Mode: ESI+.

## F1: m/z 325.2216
++++ (> 70 %): 89.060 [C4H9O2+] / 59.050 [C3H7O+]
+++ (30–70 %): 103.075 [C5H11O2+]
++ (10–30 %): 133.086 [C6H13O3+] / 147.102 [C7H15O3+] / 204.012 / 101.060 [C5H9O2+]
+ (≤ 10 %): 87.044 [C4H7O2+] / 161.117 [C8H17O3+]
Assignment: Likely formula C15H32O7 ([M+H]+, ion C15H33O7+). (p = 0.98). tR 172 s.
Possible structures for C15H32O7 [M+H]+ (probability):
  OCCCOCCCOCCCOCCOCCOCCO (in silico) 6%
  CCOCCOCCOCCOCCOCCOCCOC 5%
  COCCOCCCOCCOCCOCCOCCOC (in silico) 3%
  other 86%

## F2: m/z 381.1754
++++ (> 70 %): 155.070 [C8H11O3+]
+++ (30–70 %): 99.044 [C5H7O2+] / 95.049 [C6H7O+]
++ (10–30 %): 125.060 [C7H9O2+] / 85.029 [C4H5O2+] / 127.075 [C7H11O2+]
+ (≤ 10 %): 141.054 [C7H9O3+] / 75.044 [C3H7O2+] / 81.034 [C5H5O+] / 109.028 [C6H5O2+] / 127.039 [C6H7O3+] / 97.028 [C5H5O2+]
Assignment: Composition C16H29O10+; not identified further. (p = 0.98). tR 173 s.
Possible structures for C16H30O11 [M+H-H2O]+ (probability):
  COCC1OC(OC2C(COC)OC(O)C(OC)C2O)C(OC)C(O)C1O 30%
  COCC1OC(OC2C(COC)OC(O)C(O)C2OC)C(O)C(OC)C1O 12%
  other 58%

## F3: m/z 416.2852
++++ (> 70 %): 89.060 [C4H9O2+]
+++ (30–70 %): 133.086 [C6H13O3+]
++ (10–30 %): 177.112 [C8H17O4+] / 147.102 [C7H15O3+]
+ (≤ 10 %): 103.075 [C5H11O2+] / 59.050 [C3H7O+] / 87.044 [C4H7O2+] / 155.070 [C8H11O3+] / 399.260 [C18H39O9+ loss of NH3] / 191.128 [C9H19O4+]
Assignment: Likely formula C18H38O9 ([M+NH4]+, ion C18H42NO9+). (p = 0.98). tR 177 s.
Possible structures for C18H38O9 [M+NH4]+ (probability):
  CC(O)COC(C)COCCOCCOCCOCCOCCOCCO (in silico) 13%
  COCCOCCOCCOCCOCCOCCOCCOCCCO 5%
  COCCOCCOCCOCCOCCOCCOCCOCCOC 5%
  CC(CO)OCC(C)OCCOCCOCCOCCOCCOCCO (in silico) 3%
  other 74%

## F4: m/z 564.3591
++++ (> 70 %): 89.060 [C4H9O2+]
+++ (30–70 %): 133.086 [C6H13O3+]
++ (10–30 %): 177.112 [C8H17O4+] / 87.044 [C4H7O2+]
Assignment: Level 2: dodecaethylene glycol | C24H50O13 | [M+NH4]+ | C(COCCOCCOCCOCCOCCOCCOCCOCCOCCO)OCCOCCO. tR 177 s.

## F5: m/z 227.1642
++++ (> 70 %): 109.101 [C8H13+]
+++ (30–70 %): 151.112 [C10H15O+ loss of C3H8O2] / 123.080 [C8H11O+] / 127.112 [C8H15O+] / 163.940
++ (10–30 %): 209.153 [C13H21O2+ loss of H2O] / 71.049 [C4H7O+] / 162.008 / 107.086 [C8H11+] / 191.143 [C13H19O+ loss of 2 H2O] / 99.081 [C6H11O+] / 149.132 [C11H17+ loss of C2H6O3] / 227.162 [C13H23O3+ precursor] / 181.951 / 173.133 [C13H17+ loss of 3 H2O] / 93.070 [C7H9+] / 128.951 / 121.101 [C9H13+] / 133.101 [C10H13+ loss of C3H10O3] / 84.960
+ (≤ 10 %): 69.070 [C5H9+] / 186.956
Assignment: Composition C13H23O3+; not identified further. (p = 1.00). tR 178 s.

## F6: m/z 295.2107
++++ (> 70 %): 59.050 [C3H7O+]
++ (10–30 %): 103.075 [C5H11O2+] / 117.091 [C6H13O2+]
+ (≤ 10 %): 57.034 [C3H5O+] / 161.117 [C8H17O3+]
Assignment: Likely formula C14H30O6 ([M+H]+, ion C14H31O6+). (p = 0.99). tR 180 s.
Possible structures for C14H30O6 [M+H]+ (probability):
  COCCOCCCOCCCOCCOCCOC (in silico) 8%
  CC(O)COCC(C)OCCOC(C)COCC(C)O 6%
  CC(O)COC(C)COCCOCC(C)OCC(C)O 5%
  OCCCOCCCOCCCOCCOCCCO (in silico) 3%
  other 78%

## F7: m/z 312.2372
++++ (> 70 %): 59.050 [C3H7O+]
+++ (30–70 %): 103.075 [C5H11O2+]
++ (10–30 %): 117.091 [C6H13O2+] / 295.212 [C14H31O6+ loss of NH3] / 161.117 [C8H17O3+]
Assignment: Likely formula C14H30O6 ([M+NH4]+, ion C14H34NO6+). (p = 0.93). tR 180 s.
Possible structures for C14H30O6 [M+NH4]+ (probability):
  COCCOCCCOCCCOCCOCCOC (in silico) 20%
  other 80%

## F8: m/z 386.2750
++++ (> 70 %): 89.060 [C4H9O2+]
+++ (30–70 %): 59.050 [C3H7O+] / 103.075 [C5H11O2+] / 133.086 [C6H13O3+] / 147.102 [C7H15O3+]
++ (10–30 %): 369.249 [C17H37O8+ loss of NH3] / 191.128 [C9H19O4+]
+ (≤ 10 %): 87.044 [C4H7O2+] / 101.059 [C5H9O2+] / 161.118 [C8H17O3+] / 205.143 [C10H21O4+] / 177.112 [C8H17O4+]
Assignment: Likely formula C17H36O8 ([M+NH4]+, ion C17H40NO8+). Likely class: Organooxygen compounds. (p = 0.99). tR 181 s.

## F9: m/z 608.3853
++++ (> 70 %): 89.060 [C4H9O2+]
+++ (30–70 %): 133.086 [C6H13O3+]
++ (10–30 %): 177.112 [C8H17O4+] / 87.044 [C4H7O2+]
Assignment: Formula C26H54O14, ion [M+NH4]+. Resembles HO-PEG13-OH (OCCOCCOCCOCCOCCOCCOCCOCCOCCOCCOCCOCCOCCO) but not peak for peak; possibly an isomer. tR 183 s.

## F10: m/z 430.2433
++++ (> 70 %): 216.123 [C10H18NO4+]
++ (10–30 %): 123.117 [C9H15+] / 430.243 [C21H36NO8+ precursor] / 159.065 [C7H11O4+] / 115.039 [C5H7O3+]
+ (≤ 10 %): 102.091 [C5H12NO+] / 81.070 [C6H9+] / 84.081 [C5H10N+] / 217.126 / 99.044 [C5H7O2+] / 242.138 [C12H20NO4+] / 176.092 [C7H14NO4+]
Assignment: Composition C21H36NO8+; not identified further. (p = 0.99). tR 184 s.

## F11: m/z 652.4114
++++ (> 70 %): 89.060 [C4H9O2+]
+++ (30–70 %): 133.086 [C6H13O3+]
++ (10–30 %): 177.112 [C8H17O4+] / 87.044 [C4H7O2+]
+ (≤ 10 %): 131.070 [C6H11O3+]
Assignment: Level 3: C28H58O15 | [M+NH4]+ | HO-PEG14-OH or isomer | OCCOCCOCCOCCOCCOCCOCCOCCOCCOCCOCCOCCOCCOCCO. tR 188 s.

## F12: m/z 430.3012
++++ (> 70 %): 89.060 [C4H9O2+]
+++ (30–70 %): 133.086 [C6H13O3+] / 59.050 [C3H7O+]
++ (10–30 %): 103.075 [C5H11O2+] / 147.102 [C7H15O3+]
+ (≤ 10 %): 191.128 [C9H19O4+] / 177.112 [C8H17O4+] / 413.274 [C19H41O9+ loss of NH3] / 87.044 [C4H7O2+] / 101.060 [C5H9O2+] / 216.123 [C10H18NO4+]
Assignment: Likely formula C19H40O9 ([M+NH4]+, ion C19H44NO9+). (p = 0.96). tR 189 s.

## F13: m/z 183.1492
++++ (> 70 %): 72.081 [C4H10N+]
++ (10–30 %): 113.964 / 57.070 [C4H9+] / 100.076 [C5H10NO+ loss of C5H9N]
+ (≤ 10 %): 156.138 [C9H18NO+ loss of HCN] / 131.974
Assignment: Composition C10H19N2O+; not identified further. (p = 1.00). tR 193 s.

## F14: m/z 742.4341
++++ (> 70 %): 211.144 [C11H19N2O2+] / 70.065 [C4H8N+]
+++ (30–70 %): 183.149 [C10H19N2O+] / 310.211
++ (10–30 %): 89.060 [C4H9O2+] / 312.154 / 425.239 / 524.307 / 187.107 [C8H15N2O3+] / 185.165 [C10H21N2O+] / 81.034 [C5H5O+] / 86.097 [C5H12N+]
+ (≤ 10 %): 72.081 [C4H10N+] / 215.103 / 423.298 [C22H39N4O4+] / 133.086 [C6H13O3+] / 528.342 [C30H46N3O5+] / 212.148 / 87.044 [C4H7O2+]
Assignment: Likely formula C34H59N7O11 ([M+H]+, ion C34H60N7O11+). Likely class: Carboxylic acids and derivatives. (p = 0.98). tR 193 s.

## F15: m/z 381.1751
++++ (> 70 %): 155.070 [C8H11O3+]
+++ (30–70 %): 99.044 [C5H7O2+]
++ (10–30 %): 95.049 [C6H7O+] / 85.028 [C4H5O2+] / 125.060 [C7H9O2+] / 141.055 [C7H9O3+]
+ (≤ 10 %): 75.044 [C3H7O2+] / 109.028 [C6H5O2+] / 127.075 [C7H11O2+] / 81.034 [C5H5O+] / 111.044 [C6H7O2+] / 113.060 [C6H9O2+] / 173.081 [C8H13O4+] / 127.039 [C6H7O3+] / 87.044 [C4H7O2+]
Assignment: Composition C16H29O10+; not identified further. (p = 0.98). tR 204 s.
Possible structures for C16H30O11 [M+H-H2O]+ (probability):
  COCC1OC(OC2C(COC)OC(O)C(OC)C2O)C(OC)C(O)C1O 30%
  COCC1OC(OC2C(COC)OC(O)C(O)C2OC)C(O)C(OC)C1O 12%
  other 58%

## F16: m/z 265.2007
++++ (> 70 %): 73.065 [C4H9O+] / 59.050 [C3H7O+]
++ (10–30 %): 131.107 [C7H15O2+] / 87.080 [C5H11O+] / 57.034 [C3H5O+] / 117.091 [C6H13O2+] / 89.060 [C4H9O2+] / 103.075 [C5H11O2+]
+ (≤ 10 %): 69.070 [C5H9+]
Assignment: Composition C13H29O5+; not identified further. (p = 1.00). tR 205 s.

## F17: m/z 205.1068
++++ (> 70 %): 99.044 [C5H7O2+] / 95.049 [C6H7O+]
+++ (30–70 %): 155.070 [C8H11O3+ loss of CH6O2] / 125.060 [C7H9O2+ loss of C2H8O3] / 71.049 [C4H7O+]
++ (10–30 %): 146.961 / 75.044 [C3H7O2+] / 127.075 [C7H11O2+ loss of C2H6O3] / 176.971 / 128.951 / 81.034 [C5H5O+] / 163.941
+ (≤ 10 %): 194.983 / 113.964 / 97.028 [C5H5O2+] / 84.960 / 101.060 [C5H9O2+] / 90.948 / 131.975 / 88.969 / 119.085 / 162.147
Assignment: Composition C9H17O5+; not identified further. (p = 0.99). tR 208 s.

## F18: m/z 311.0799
++++ (> 70 %): 311.080 [C12H15N4O4S+ precursor] / 156.077 [C6H10N3O2+]
+++ (30–70 %): 156.011 [C6H6NO2S+] / 108.044 [C6H6NO+]
++ (10–30 %): 92.049 [C6H6N+] / 245.103 [C12H13N4O2+ loss of H2O2S] / 218.023 [C6H8N3O4S+ loss of C6H7N]
+ (≤ 10 %): 155.069 / 154.061 [C6H8N3O2+] / 173.058
Assignment: [M+H]+, C12H14N4O4S, COc1cc(NS(=O)(=O)c2ccc(N)cc2)nc(OC)n1, Sulfadimethoxine [level 2] The isomer Sulfadoxine (COc1ncnc(NS(=O)(=O)c2ccc(N)cc2)c1OC) fits about as well. tR 216 s.

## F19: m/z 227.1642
++++ (> 70 %): 179.143 [C12H19O+ loss of CH4O2]
++ (10–30 %): 153.091 [C9H13O2+ loss of C4H10O] / 107.085 [C8H11+] / 163.941 / 162.007 / 123.080 [C8H11O+] / 84.960 / 57.070 [C4H9+] / 209.153 [C13H21O2+ loss of H2O]
+ (≤ 10 %): 181.951 / 109.101 [C8H13+] / 121.101 [C9H13+] / 95.085 [C7H11+] / 135.080
Assignment: Composition C13H23O3+; not identified further. (p = 0.99). tR 223 s.

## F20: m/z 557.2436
++++ (> 70 %): 155.070 [C8H11O3+]
++ (10–30 %): 95.049 [C6H7O+] / 99.044 [C5H7O2+] / 89.060 [C4H9O2+] / 141.055 [C7H9O3+] / 85.029 [C4H5O2+] / 173.081 [C8H13O4+] / 125.060 [C7H9O2+] / 159.065 [C7H11O4+]
+ (≤ 10 %): 109.029 [C6H5O2+] / 127.075 [C7H11O2+] / 111.044 [C6H7O2+] / 87.044 [C4H7O2+] / 133.086 [C6H13O3+] / 113.059 [C6H9O2+]
Assignment: Composition C23H41O15+; not identified further. (p = 0.97). tR 232 s.

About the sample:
Sample origin: Homo sapiens
MS platform: Q Exactive
Preparation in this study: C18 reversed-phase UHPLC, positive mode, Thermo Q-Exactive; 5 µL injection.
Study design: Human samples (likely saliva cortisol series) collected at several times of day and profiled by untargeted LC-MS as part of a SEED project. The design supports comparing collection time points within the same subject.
Time: 16:00
Method: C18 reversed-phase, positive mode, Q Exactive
Dataset: SEED - - part 1 Jan 2018
